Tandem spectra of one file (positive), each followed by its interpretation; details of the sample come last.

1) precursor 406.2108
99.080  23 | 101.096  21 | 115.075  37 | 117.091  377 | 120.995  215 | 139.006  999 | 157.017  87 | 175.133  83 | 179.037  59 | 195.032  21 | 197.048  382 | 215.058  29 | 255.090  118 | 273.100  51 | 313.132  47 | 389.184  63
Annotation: Likely formula C15H32O9S ([M+NH4]+, ion C15H36NO9S+). Confidence 0.96. tR 3.9 min.
Structure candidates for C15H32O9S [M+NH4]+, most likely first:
  CC(CO)OCC(C)OCC(C)OCC(C)OCC(O)CS(=O)(=O)O (in silico): 6%
  CC(O)COC(C)COC(C)COC(C)COCC(O)CS(=O)(=O)O (in silico): 4%
  none of these: 90%
Annotated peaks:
  389.184 C15H33O9S+ (loss of NH3)
  313.132 C12H25O7S+ (loss of C3H11NO2)
  273.100 C9H21O7S+ (loss of C6H15NO2)
  197.048 C6H13O5S+
  179.037 C6H11O4S+
  175.133 C9H19O3+
  157.017 C3H9O5S+
  139.006 C3H7O4S+
  120.995 C3H5O3S+
  117.091 C6H13O2+

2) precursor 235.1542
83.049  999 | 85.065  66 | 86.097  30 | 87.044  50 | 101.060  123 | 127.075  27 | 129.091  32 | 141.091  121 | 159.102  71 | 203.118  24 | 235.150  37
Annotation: The ion is C11H23O5+. Confidence 0.99. tR 3.9 min.
Annotated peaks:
  159.102 C8H15O3+ (loss of C3H8O2)
  141.091 C8H13O2+ (loss of C3H10O3)
  101.060 C5H9O2+ (loss of C6H14O3)
  87.044 C4H7O2+ (loss of C7H16O3)
  85.065 C5H9O+ (loss of C6H14O4)
  83.049 C5H7O+ (loss of C6H16O4)

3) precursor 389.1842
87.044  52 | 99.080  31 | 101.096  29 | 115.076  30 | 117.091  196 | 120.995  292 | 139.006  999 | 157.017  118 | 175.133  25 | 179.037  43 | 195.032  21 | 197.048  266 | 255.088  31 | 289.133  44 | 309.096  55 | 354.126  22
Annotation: Likely formula C15H32O9S ([M+H]+, ion C15H33O9S+). Confidence 0.94. tR 4.0 min.
Annotated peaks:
  197.048 C6H13O5S+ (loss of C9H20O4)
  179.037 C6H11O4S+
  157.017 C3H9O5S+
  139.006 C3H7O4S+
  120.995 C3H5O3S+
  117.091 C6H13O2+
  87.044 C4H7O2+

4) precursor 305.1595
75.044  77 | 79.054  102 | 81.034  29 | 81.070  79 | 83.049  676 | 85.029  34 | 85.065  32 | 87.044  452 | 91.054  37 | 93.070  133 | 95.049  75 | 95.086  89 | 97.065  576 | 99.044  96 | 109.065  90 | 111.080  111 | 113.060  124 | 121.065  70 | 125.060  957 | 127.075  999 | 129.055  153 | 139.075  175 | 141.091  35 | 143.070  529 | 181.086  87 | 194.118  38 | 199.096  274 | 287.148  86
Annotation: Tentative composition C14H25O7+. Confidence 0.75. tR 4.0 min.
Annotated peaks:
  199.096 C10H15O4+ (loss of C4H10O3)
  143.070 C7H11O3+ (loss of C7H14O4)
  139.075 C8H11O2+ (loss of C6H14O5)
  129.055 C6H9O3+ (loss of C8H16O4)
  127.075 C7H11O2+ (loss of C7H14O5)
  125.060 C7H9O2+ (loss of C7H16O5)
  121.065 C8H9O+ (loss of C6H16O6)
  113.060 C6H9O2+ (loss of C8H16O5)
  111.080 C7H11O+ (loss of C7H14O6)
  109.065 C7H9O+ (loss of C7H16O6)
  99.044 C5H7O2+
  97.065 C6H9O+
  95.086 C7H11+
  95.049 C6H7O+
  93.070 C7H9+
  87.044 C4H7O2+
  83.049 C5H7O+
  81.070 C6H9+
  79.054 C6H7+
  75.044 C3H7O2+

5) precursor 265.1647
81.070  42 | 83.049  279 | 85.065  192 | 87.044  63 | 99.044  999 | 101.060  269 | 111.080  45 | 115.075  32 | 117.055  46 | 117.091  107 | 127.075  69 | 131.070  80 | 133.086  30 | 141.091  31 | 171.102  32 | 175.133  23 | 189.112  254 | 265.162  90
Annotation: The ion is C12H25O6+. Confidence 0.95. tR 4.0 min.
Annotated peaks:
  265.162 C12H25O6+ (precursor)
  189.112 C9H17O4+ (loss of C3H8O2)
  131.070 C6H11O3+ (loss of C6H14O3)
  127.075 C7H11O2+ (loss of C5H14O4)
  117.091 C6H13O2+ (loss of C6H12O4)
  117.055 C5H9O3+ (loss of C7H16O3)
  111.080 C7H11O+ (loss of C5H14O5)
  101.060 C5H9O2+ (loss of C7H16O4)
  99.044 C5H7O2+ (loss of C7H18O4)
  87.044 C4H7O2+ (loss of C8H18O4)
  85.065 C5H9O+ (loss of C7H16O5)
  83.049 C5H7O+ (loss of C7H18O5)
  81.070 C6H9+ (loss of C6H16O6)

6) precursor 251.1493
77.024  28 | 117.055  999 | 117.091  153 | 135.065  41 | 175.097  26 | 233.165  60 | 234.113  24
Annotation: Likely formula C11H22O6 ([M+H]+, ion C11H23O6+). Confidence 0.98. tR 4.1 min.
Annotated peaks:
  135.065 C5H11O4+ (loss of C6H12O2)
  117.091 C6H13O2+ (loss of C5H10O4)
  117.055 C5H9O3+ (loss of C6H14O3)

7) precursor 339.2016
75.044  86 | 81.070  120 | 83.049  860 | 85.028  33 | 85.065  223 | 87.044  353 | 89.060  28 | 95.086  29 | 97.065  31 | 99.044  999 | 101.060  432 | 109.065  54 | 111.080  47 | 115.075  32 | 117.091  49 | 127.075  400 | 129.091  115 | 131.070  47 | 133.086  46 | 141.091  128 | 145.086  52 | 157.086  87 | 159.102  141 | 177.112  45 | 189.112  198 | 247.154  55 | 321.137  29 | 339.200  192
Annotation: Likely formula C15H30O8 ([M+H]+, ion C15H31O8+). Confidence 0.84. tR 4.2 min.
Annotated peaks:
  339.200 C15H31O8+ (precursor)
  247.154 C12H23O5+ (loss of C3H8O3)
  189.112 C9H17O4+ (loss of C6H14O4)
  177.112 C8H17O4+ (loss of C7H14O4)
  159.102 C8H15O3+ (loss of C7H16O5)
  157.086 C8H13O3+ (loss of C7H18O5)
  145.086 C7H13O3+ (loss of C8H18O5)
  141.091 C8H13O2+ (loss of C7H18O6)
  133.086 C6H13O3+
  131.070 C6H11O3+
  129.091 C7H13O2+
  127.075 C7H11O2+
  117.091 C6H13O2+
  111.080 C7H11O+
  109.065 C7H9O+
  101.060 C5H9O2+
  99.044 C5H7O2+
  87.044 C4H7O2+
  85.065 C5H9O+
  83.049 C5H7O+
  81.070 C6H9+
  75.044 C3H7O2+

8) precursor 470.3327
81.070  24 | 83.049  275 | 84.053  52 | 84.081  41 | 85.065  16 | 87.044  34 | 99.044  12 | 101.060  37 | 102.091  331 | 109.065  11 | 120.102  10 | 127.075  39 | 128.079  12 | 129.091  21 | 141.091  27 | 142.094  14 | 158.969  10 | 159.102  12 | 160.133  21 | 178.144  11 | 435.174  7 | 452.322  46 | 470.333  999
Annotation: Precursor ion composition C22H48NO9+; no structure assigned. tR 4.3 min.
Annotated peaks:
  470.333 C22H48NO9+ (precursor)
  452.322 C22H46NO8+ (loss of H2O)
  160.133 C8H18NO2+
  141.091 C8H13O2+
  129.091 C7H13O2+
  127.075 C7H11O2+
  102.091 C5H12NO+
  101.060 C5H9O2+
  87.044 C4H7O2+
  85.065 C5H9O+
  84.081 C5H10N+
  83.049 C5H7O+
  81.070 C6H9+

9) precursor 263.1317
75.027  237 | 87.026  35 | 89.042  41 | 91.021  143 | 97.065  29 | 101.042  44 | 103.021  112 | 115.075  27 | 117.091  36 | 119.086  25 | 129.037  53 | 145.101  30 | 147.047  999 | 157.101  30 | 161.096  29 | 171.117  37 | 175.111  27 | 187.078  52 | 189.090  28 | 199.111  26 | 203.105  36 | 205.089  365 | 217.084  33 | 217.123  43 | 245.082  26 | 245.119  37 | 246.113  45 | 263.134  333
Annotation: Tentative composition C12H23O4S+. Confidence 0.75. tR 4.4 min.
Annotated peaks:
  263.134 C12H23O4S+ (precursor)
  205.089 C9H17O3S+ (loss of C3H6O)
  187.078 C9H15O2S+ (loss of C3H8O2)
  147.047 C6H11O2S+ (loss of C6H12O2)
  129.037 C6H9OS+ (loss of C6H14O3)
  103.021 C4H7OS+ (loss of C8H16O3)
  101.042 C5H9S+ (loss of C7H14O4)
  91.021 C3H7OS+ (loss of C9H16O3)
  89.042 C4H9S+ (loss of C8H14O4)
  75.027 C3H7S+ (loss of C9H16O4)

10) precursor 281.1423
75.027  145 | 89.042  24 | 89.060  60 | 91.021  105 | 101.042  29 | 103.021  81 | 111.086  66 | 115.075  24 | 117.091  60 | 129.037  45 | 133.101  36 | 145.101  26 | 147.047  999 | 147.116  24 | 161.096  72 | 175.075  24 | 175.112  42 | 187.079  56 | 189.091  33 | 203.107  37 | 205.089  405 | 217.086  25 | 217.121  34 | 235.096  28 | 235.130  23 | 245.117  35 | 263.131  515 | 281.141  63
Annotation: Likely formula C12H24O5S ([M+H]+, ion C12H25O5S+). Confidence 0.77. tR 4.4 min.
Annotated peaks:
  281.141 C12H25O5S+ (precursor)
  263.131 C12H23O4S+ (loss of H2O)
  205.089 C9H17O3S+ (loss of C3H8O2)
  187.079 C9H15O2S+ (loss of C3H10O3)
  175.112 C12H15O+ (loss of H10O4S)
  161.096 C11H13O+ (loss of CH12O4S)
  147.047 C6H11O2S+ (loss of C6H14O3)
  129.037 C6H9OS+ (loss of C6H16O4)
  117.091 C6H13O2+ (loss of C6H12O3S)
  103.021 C4H7OS+ (loss of C8H18O4)
  91.021 C3H7OS+ (loss of C9H18O4)
  89.060 C4H9O2+ (loss of C8H16O3S)
  75.027 C3H7S+

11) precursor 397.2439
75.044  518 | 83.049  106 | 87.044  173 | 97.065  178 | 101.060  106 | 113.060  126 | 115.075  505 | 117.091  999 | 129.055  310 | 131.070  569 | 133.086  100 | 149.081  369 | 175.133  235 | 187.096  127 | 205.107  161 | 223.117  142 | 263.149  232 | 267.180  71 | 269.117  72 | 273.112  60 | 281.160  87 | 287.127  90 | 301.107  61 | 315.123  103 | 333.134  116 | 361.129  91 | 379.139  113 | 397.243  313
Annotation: Likely formula C18H36O9 ([M+H]+, ion C18H37O9+). Confidence 0.90. tR 4.4 min.
Annotated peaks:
  397.243 C18H37O9+ (precursor)
  281.160 C12H25O7+ (loss of C6H12O2)
  267.180 C12H27O6+ (loss of C6H10O3)
  263.149 C12H23O6+ (loss of C6H14O3)
  223.117 C9H19O6+ (loss of C9H18O3)
  205.107 C9H17O5+ (loss of C9H20O4)
  187.096 C9H15O4+
  175.133 C9H19O3+
  149.081 C6H13O4+
  133.086 C6H13O3+
  131.070 C6H11O3+
  129.055 C6H9O3+
  117.091 C6H13O2+
  115.075 C6H11O2+
  113.060 C6H9O2+
  101.060 C5H9O2+
  97.065 C6H9O+
  87.044 C4H7O2+
  83.049 C5H7O+
  75.044 C3H7O2+

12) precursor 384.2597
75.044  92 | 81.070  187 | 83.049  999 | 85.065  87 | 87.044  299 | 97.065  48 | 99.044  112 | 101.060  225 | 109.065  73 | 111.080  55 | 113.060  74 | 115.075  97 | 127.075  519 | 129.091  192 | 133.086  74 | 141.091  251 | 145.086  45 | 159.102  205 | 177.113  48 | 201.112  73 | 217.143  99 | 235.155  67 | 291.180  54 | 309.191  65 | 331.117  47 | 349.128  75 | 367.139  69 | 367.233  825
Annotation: Likely formula C17H34O8 ([M+NH4]+, ion C17H38NO8+). Confidence 0.99. tR 4.4 min.
Annotated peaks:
  367.233 C17H35O8+ (loss of NH3)
  309.191 C14H29O7+ (loss of C3H9NO)
  291.180 C14H27O6+ (loss of C3H11NO2)
  235.155 C11H23O5+ (loss of C6H15NO3)
  201.112 C10H17O4+ (loss of C7H21NO4)
  177.113 C8H17O4+
  159.102 C8H15O3+
  145.086 C7H13O3+
  141.091 C8H13O2+
  133.086 C6H13O3+
  129.091 C7H13O2+
  127.075 C7H11O2+
  115.075 C6H11O2+
  113.060 C6H9O2+
  111.080 C7H11O+
  109.065 C7H9O+
  101.060 C5H9O2+
  99.044 C5H7O2+
  97.065 C6H9O+
  87.044 C4H7O2+
  85.065 C5H9O+
  83.049 C5H7O+
  81.070 C6H9+
  75.044 C3H7O2+

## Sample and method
Source given for the study: environmental samples
Mass spectrometer: Q Exactive
Preparation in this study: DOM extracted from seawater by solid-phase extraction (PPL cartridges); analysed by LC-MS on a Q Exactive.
Extract: solid-phase extraction (PPL)
Method: Q Exactive LC-MS
Material: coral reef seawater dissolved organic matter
Setting: coral reef
Study: DOM - Curacao Coral Reef
Accession: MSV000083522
